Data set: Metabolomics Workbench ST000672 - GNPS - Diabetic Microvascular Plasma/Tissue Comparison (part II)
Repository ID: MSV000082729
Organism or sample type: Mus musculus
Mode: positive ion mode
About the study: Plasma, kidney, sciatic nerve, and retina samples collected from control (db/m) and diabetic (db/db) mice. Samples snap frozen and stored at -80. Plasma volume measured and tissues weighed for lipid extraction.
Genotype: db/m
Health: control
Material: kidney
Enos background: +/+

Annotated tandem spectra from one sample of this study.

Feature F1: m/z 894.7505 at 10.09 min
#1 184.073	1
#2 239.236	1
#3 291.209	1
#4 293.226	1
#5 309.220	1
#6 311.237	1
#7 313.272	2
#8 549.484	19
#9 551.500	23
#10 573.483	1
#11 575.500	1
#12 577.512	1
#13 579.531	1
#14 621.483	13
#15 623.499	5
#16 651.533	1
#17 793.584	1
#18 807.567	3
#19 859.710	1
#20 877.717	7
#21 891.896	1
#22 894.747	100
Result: The ion is C57H100NO6+.

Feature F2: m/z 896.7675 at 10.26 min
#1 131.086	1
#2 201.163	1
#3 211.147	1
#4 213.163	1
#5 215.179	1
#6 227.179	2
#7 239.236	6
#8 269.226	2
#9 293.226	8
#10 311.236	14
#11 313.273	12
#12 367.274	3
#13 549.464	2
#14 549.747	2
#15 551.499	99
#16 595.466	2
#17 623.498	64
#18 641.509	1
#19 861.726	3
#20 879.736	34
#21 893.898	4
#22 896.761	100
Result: Peaks explained: 313.273 C19H37O3+, 311.236 C22H31O+, 293.226 C22H29+. Precursor ion composition C57H102NO6+; no structure assigned.

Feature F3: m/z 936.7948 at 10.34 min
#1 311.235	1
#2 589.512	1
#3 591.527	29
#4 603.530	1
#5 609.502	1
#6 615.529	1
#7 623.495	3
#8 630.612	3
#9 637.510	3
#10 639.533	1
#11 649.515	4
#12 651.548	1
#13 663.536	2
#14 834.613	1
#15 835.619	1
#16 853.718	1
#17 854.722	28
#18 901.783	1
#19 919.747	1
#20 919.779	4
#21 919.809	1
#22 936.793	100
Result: No confident match or formula.
